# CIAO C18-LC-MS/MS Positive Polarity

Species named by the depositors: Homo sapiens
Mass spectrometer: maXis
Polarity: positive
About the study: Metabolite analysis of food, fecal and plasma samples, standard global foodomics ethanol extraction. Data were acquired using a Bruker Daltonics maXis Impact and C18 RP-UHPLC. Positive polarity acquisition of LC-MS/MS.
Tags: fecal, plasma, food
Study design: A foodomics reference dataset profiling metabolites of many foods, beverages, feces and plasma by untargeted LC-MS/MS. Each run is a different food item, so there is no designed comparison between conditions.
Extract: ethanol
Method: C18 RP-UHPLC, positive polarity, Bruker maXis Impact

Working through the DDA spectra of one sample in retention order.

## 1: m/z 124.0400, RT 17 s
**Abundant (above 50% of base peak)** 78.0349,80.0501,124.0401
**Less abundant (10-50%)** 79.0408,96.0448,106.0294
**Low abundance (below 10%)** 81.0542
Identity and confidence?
Level 2: nicotinic acid | C6H5NO2 | [M+H]+ | O=C(O)c1cccnc1 Could also be Isonicotinic acid (O=C(O)c1ccncc1). Compound class: Pyridines and derivatives.
Annotated peaks: 78.0349 = C5H4N+; 80.0501 = C5H6N+; 96.0448 = C5H6NO+; 106.0294 = C6H4NO+; 124.0401 = C6H6NO2+ (precursor)

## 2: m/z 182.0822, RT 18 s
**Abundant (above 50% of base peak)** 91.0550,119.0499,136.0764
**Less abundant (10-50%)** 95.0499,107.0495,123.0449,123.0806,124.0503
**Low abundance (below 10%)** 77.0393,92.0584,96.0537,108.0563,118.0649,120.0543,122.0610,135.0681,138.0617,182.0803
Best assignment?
[M+H]+ of C9H11NO3. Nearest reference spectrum Tyrosine, NC(Cc1ccc(O)cc1)C(=O)O; the fit is partial, so an isomer is as likely.
Annotated peaks: 77.0393 = C6H5+; 91.0550 = C7H7+; 95.0499 = C6H7O+; 107.0495 = C7H7O+; 119.0499 = C8H7O+; 136.0764 = C8H10NO+; 182.0803 = C9H12NO3+ (precursor)

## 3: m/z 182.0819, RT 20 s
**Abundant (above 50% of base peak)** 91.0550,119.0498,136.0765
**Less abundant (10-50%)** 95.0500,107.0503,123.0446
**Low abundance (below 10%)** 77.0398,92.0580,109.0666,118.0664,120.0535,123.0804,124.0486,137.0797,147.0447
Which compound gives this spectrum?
Putatively Tyrosine (C9H11NO3, [M+H]+): NC(Cc1ccc(O)cc1)C(=O)O Stereochemistry is not determined.
Annotated peaks: 77.0398 = C6H5+ phenyl; 91.0550 = C7H7+ benzyl/tropylium; 95.0500 = C6H7O+ from *c1ccc(O)cc1; 107.0503 = C7H7O+ hydroxybenzyl; 118.0664 = C8H8N+; 119.0498 = C8H7O+; 136.0765 = C8H10NO+ tyrosine immonium; 147.0447 = C9H7O2+

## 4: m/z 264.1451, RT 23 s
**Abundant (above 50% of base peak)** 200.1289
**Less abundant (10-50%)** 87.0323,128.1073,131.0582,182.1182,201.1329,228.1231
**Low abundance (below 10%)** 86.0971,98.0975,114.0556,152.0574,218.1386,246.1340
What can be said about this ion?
Likely formula C11H21NO6 ([M+H]+, ion C11H22NO6+). Likely class: Carboxylic acids and derivatives.
Ranked candidates for C11H21NO6 [M+H]+: CC(C)CC(NCC(=O)C(O)C(O)CO)C(=O)O, p=0.19; CC(C)CC(NCC1(O)OCC(O)C1O)C(=O)O (in silico), p=0.16; something else, p=0.65
Annotated peaks: 86.0971 = C5H12N+; 98.0975 = C6H12N+; 114.0556 = C5H8NO2+; 128.1073 = C7H14NO+; 182.1182 = C10H16NO2+; 200.1289 = C10H18NO3+; 218.1386 = C10H20NO4+; 228.1231 = C11H18NO4+; 246.1340 = C11H20NO5+

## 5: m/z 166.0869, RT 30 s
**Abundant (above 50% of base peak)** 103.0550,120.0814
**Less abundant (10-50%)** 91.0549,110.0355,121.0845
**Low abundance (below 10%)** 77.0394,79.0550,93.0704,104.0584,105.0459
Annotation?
[M+H]+ of Phenylalanine (C9H11NO2); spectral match. NC(Cc1ccccc1)C(=O)O. Belongs to Carboxylic acids and derivatives.
Annotated peaks: 79.0550 = C6H7+ from *c1ccccc1; 91.0549 = C7H7+ benzyl/tropylium; 93.0704 = C7H9+ from *Cc1ccccc1; 103.0550 = C8H7+; 120.0814 = C8H10N+ phenylalanine immonium

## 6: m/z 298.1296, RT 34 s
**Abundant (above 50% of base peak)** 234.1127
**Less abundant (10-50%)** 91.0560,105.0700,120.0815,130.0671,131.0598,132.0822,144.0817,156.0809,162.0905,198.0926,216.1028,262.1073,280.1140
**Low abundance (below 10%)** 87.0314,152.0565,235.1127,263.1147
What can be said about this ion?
Likely formula C14H19NO6 ([M+H]+, ion C14H20NO6+). Likely class: Carboxylic acids and derivatives.
Ranked candidates for C14H19NO6 [M+H]+: O=C(O)C(Cc1ccccc1)NCC1(O)OCC(O)C1O, p=0.28; O=CC(NC(Cc1ccccc1)C(=O)O)C(O)C(O)CO (in silico), p=0.05; O=C(O)C(Cc1ccccc1)N=CC(O)C(O)C(O)CO (in silico), p=0.03; something else, p=0.64
Annotated peaks: 105.0700 = C8H9+; 120.0815 = C8H10N+; 132.0822 = C9H10N+; 144.0817 = C10H10N+; 152.0565 = C4H10NO5+; 156.0809 = C11H10N+; 198.0926 = C13H12NO+; 216.1028 = C13H14NO2+; 234.1127 = C13H16NO3+; 262.1073 = C14H16NO4+

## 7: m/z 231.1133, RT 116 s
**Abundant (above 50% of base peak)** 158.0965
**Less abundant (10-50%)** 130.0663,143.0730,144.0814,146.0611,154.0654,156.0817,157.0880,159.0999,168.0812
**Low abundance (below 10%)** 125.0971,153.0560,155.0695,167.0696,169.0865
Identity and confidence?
Neutral formula C13H14N2O2 ([M+H]+); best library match Tetrahydroharman-3-carboxylic acid, SMILES CC1NC(C(=O)O)Cc2c1[nH]c1ccccc21. Regioisomers cannot be ruled out by MS2.
Annotated peaks: 130.0663 = C9H8N+ indolylmethyl (quinolinium); 143.0730 = C10H9N+•; 144.0814 = C10H10N+; 146.0611 = C9H8NO+; 154.0654 = C11H8N+; 156.0817 = C11H10N+; 158.0965 = C11H12N+; 168.0812 = C12H10N+

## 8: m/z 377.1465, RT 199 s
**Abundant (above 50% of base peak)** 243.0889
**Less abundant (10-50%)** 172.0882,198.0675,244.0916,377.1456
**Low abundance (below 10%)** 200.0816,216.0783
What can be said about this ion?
Riboflavin, C17H20N4O6, [M+H]+, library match (level 2). SMILES Cc1cc2nc3c(=O)[nH]c(=O)nc-3n(CC(O)C(O)C(O)CO)c2cc1C. (Organoheterocyclic compounds > Pteridines and derivatives).
Annotated peaks: 172.0882 = C10H10N3+; 198.0675 = C11H8N3O+; 200.0816 = C11H10N3O+; 243.0889 = C12H11N4O2+ from *n1c2nc(=O)[nH]c(=O)c-2nc2cc(C)c(C)cc21; 377.1456 = C17H21N4O6+ (precursor)

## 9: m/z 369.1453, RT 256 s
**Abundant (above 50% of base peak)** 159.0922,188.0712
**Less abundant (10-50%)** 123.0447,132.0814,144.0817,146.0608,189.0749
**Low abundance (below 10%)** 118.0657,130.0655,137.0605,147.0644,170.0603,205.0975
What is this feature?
Likely formula C20H20N2O5 ([M+H]+, ion C20H21N2O5+). Likely class: Carboxylic acids and derivatives.
Ranked candidates for C20H20N2O5 [M+H]+: O=C(CCc1ccc(O)c(O)c1)NC(Cc1c[nH]c2ccccc12)C(=O)O (in silico), p=0.20; something else, p=0.80
Annotated peaks: 118.0657 = C8H8N+; 130.0655 = C9H8N+; 132.0814 = C9H10N+; 144.0817 = C10H10N+; 146.0608 = C9H8NO+; 159.0922 = C10H11N2+; 170.0603 = C11H8NO+; 188.0712 = C11H10NO2+; 205.0975 = C11H13N2O2+

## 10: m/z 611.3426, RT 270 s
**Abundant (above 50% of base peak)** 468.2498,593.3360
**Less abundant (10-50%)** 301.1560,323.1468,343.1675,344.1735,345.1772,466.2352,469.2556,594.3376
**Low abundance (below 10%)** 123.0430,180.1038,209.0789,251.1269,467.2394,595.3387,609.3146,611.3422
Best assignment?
Likely formula C33H46N4O7 ([M+H]+, ion C33H47N4O7+). Likely class: Tetrapyrroles and derivatives.
Ranked candidates for C33H46N4O7 [M+H]+: CCC1C(C=C2NC(Cc3[nH]c(CC4NC(=O)C(C(C)O)=C4C)c(C)c3CCC(=O)O)=C(CCC(=O)O)C2C)NC(=O)C1C, p=0.06; CC=C1C(O)NC(Cc2[nH]c(C=c3[nH]c(=C(O)C4NC(=O)C(C)C4CC)c(C)c3CCC(=O)O)c(CCC(=O)O)c2C)C1C, p=0.06; something else, p=0.88
Annotated peaks: 301.1560 = C17H21N2O3+; 343.1675 = C19H23N2O4+; 344.1735 = C16H26NO7+; 466.2352 = C26H32N3O5+; 468.2498 = C26H34N3O5+; 593.3360 = C33H45N4O6+; 611.3422 = C33H47N4O7+ (precursor)

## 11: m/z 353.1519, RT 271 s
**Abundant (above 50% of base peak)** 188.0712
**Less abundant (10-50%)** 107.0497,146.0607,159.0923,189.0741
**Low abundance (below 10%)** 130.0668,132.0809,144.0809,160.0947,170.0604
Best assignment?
[M+H]+ of C20H20N2O4; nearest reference O=C(O)C(Cc1ccccc1)NC(Cc1c[nH]c2ccccc12)C(=O)O, or a close isomer.
Annotated peaks: 132.0809 = C9H10N+; 144.0809 = C10H10N+; 146.0607 = C9H8NO+; 170.0604 = C11H8NO+; 188.0712 = C11H10NO2+

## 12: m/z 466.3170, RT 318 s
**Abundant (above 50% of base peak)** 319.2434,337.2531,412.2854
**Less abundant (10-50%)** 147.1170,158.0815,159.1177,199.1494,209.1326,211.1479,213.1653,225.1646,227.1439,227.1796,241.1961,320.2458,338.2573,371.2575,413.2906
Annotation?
C26H43NO6, seen as [M+H]+. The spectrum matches glycocholic acid, CC(CCC(=O)NCC(=O)O)C1CCC2C3C(O)CC4CC(O)CCC4(C)C3CC(O)C12C (MSI level 2). Compound class: Lipids and lipid-like molecules > Steroids and steroid derivatives.
Annotated peaks: 147.1170 = C11H15+; 158.0815 = C7H12NO3+ from *C(C)CCC(=O)NCC(=O)O; 159.1177 = C12H15+; 199.1494 = C15H19+; 209.1326 = C16H17+; 211.1479 = C16H19+; 213.1653 = C16H21+; 225.1646 = C17H21+; 227.1439 = C16H19O+; 227.1796 = C17H23+; 241.1961 = C18H25+; 319.2434 = C24H31+; 337.2531 = C24H33O+; 412.2854 = C26H38NO3+

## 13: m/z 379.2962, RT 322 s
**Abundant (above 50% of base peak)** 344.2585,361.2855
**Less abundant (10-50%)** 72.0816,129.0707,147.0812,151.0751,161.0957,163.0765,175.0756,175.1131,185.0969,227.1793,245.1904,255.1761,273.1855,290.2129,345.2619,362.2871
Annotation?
Tentative composition C22H39N2O3+.
Annotated peaks: 72.0816 = C4H10N+; 129.0707 = C10H9+; 147.0812 = C10H11O+; 151.0751 = C9H11O2+; 163.0765 = C10H11O2+; 175.0756 = C11H11O2+; 175.1131 = C12H15O+; 185.0969 = C13H13O+; 245.1904 = C17H25O+; 290.2129 = C18H28NO2+; 344.2585 = C22H34NO2+; 361.2855 = C22H37N2O2+

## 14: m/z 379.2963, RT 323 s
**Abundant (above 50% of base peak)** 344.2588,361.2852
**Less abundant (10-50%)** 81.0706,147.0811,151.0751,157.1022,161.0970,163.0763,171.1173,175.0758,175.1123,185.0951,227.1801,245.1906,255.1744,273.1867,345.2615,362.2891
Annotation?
Tentative composition C22H39N2O3+.
Annotated peaks: 81.0706 = C6H9+; 147.0811 = C10H11O+; 151.0751 = C9H11O2+; 157.1022 = C12H13+; 161.0970 = C11H13O+; 163.0763 = C10H11O2+; 171.1173 = C13H15+; 175.0758 = C11H11O2+; 175.1123 = C12H15O+; 245.1906 = C17H25O+; 344.2588 = C22H34NO2+; 361.2852 = C22H37N2O2+

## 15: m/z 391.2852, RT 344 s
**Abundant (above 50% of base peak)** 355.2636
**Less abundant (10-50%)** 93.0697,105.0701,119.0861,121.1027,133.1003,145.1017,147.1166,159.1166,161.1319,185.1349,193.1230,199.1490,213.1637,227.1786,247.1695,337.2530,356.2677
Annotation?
Ion formula C24H39O4+; adduct and structure open. Likely class: Steroids and steroid derivatives.
Annotated peaks: 93.0697 = C7H9+; 105.0701 = C8H9+; 119.0861 = C9H11+; 145.1017 = C11H13+; 147.1166 = C11H15+; 159.1166 = C12H15+; 193.1230 = C12H17O2+; 199.1490 = C15H19+; 213.1637 = C16H21+; 247.1695 = C16H23O2+; 337.2530 = C24H33O+; 355.2636 = C24H35O2+

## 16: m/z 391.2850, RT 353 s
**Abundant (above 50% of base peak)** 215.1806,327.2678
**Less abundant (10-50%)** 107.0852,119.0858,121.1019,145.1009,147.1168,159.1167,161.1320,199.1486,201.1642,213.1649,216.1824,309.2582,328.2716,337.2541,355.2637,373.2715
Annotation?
Putatively 12-Ketolithocholic acid (C24H38O4, [M+H]+): CC(CCC(=O)O)C1CCC2C3CCC4CC(O)CCC4(C)C3CC(=O)C12C.
Annotated peaks: 107.0852 = C8H11+; 119.0858 = C9H11+; 145.1009 = C11H13+; 147.1168 = C11H15+; 159.1167 = C12H15+; 199.1486 = C15H19+; 201.1642 = C15H21+; 213.1649 = C16H21+; 215.1806 = C16H23+; 309.2582 = C23H33+; 327.2678 = C23H35O+; 337.2541 = C24H33O+; 355.2637 = C24H35O2+

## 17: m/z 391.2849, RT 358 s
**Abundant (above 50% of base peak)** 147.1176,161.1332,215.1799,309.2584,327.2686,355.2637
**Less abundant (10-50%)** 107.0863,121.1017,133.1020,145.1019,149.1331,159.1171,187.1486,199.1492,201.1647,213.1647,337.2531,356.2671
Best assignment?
[M+H]+ of 12-Ketolithocholic acid (C24H38O4); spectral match. CC(CCC(=O)O)C1CCC2C3CCC4CC(O)CCC4(C)C3CC(=O)C12C.
Annotated peaks: 107.0863 = C8H11+; 133.1020 = C10H13+; 145.1019 = C11H13+; 147.1176 = C11H15+; 149.1331 = C11H17+; 159.1171 = C12H15+; 161.1332 = C12H17+; 187.1486 = C14H19+; 199.1492 = C15H19+; 201.1647 = C15H21+; 213.1647 = C16H21+; 215.1799 = C16H23+; 309.2584 = C23H33+; 327.2686 = C23H35O+; 337.2531 = C24H33O+; 355.2637 = C24H35O2+

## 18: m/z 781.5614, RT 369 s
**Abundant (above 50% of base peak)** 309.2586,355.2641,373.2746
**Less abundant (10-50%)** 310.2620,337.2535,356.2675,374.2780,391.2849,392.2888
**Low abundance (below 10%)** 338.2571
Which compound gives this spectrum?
Ion formula C48H77O8+; adduct and structure open.
Annotated peaks: 309.2586 = C23H33+; 337.2535 = C24H33O+; 355.2641 = C24H35O2+; 373.2746 = C24H37O3+; 391.2849 = C24H39O4+

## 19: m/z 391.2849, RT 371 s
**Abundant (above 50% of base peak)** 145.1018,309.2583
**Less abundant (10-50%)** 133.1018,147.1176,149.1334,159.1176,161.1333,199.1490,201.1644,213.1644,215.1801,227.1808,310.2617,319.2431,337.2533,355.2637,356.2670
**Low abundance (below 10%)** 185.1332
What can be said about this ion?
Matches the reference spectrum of 12-Ketolithocholic acid. Formula C24H38O4, ion [M+H]+, structure CC(CCC(=O)O)C1CCC2C3CCC4CC(O)CCC4(C)C3CC(=O)C12C. Class: Lipids and lipid-like molecules / Steroids and steroid derivatives.
Annotated peaks: 133.1018 = C10H13+; 145.1018 = C11H13+; 147.1176 = C11H15+; 149.1334 = C11H17+; 159.1176 = C12H15+; 161.1333 = C12H17+; 185.1332 = C14H17+; 199.1490 = C15H19+; 201.1644 = C15H21+; 213.1644 = C16H21+; 215.1801 = C16H23+; 227.1808 = C17H23+; 309.2583 = C23H33+; 319.2431 = C24H31+; 337.2533 = C24H33O+; 355.2637 = C24H35O2+

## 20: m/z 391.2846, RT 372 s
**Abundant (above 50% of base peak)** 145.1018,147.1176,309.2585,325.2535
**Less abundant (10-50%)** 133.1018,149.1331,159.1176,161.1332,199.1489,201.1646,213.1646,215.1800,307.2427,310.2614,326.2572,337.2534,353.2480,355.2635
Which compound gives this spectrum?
Formula C24H38O4, ion [M+H]+. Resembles 12-Ketolithocholic acid (CC(CCC(=O)O)C1CCC2C3CCC4CC(O)CCC4(C)C3CC(=O)C12C) but not peak for peak; possibly an isomer. Class: Lipids and lipid-like molecules / Steroids and steroid derivatives.
Annotated peaks: 133.1018 = C10H13+; 145.1018 = C11H13+; 147.1176 = C11H15+; 149.1331 = C11H17+; 159.1176 = C12H15+; 161.1332 = C12H17+; 199.1489 = C15H19+; 201.1646 = C15H21+; 213.1646 = C16H21+; 215.1800 = C16H23+; 309.2585 = C23H33+; 337.2534 = C24H33O+; 355.2635 = C24H35O2+
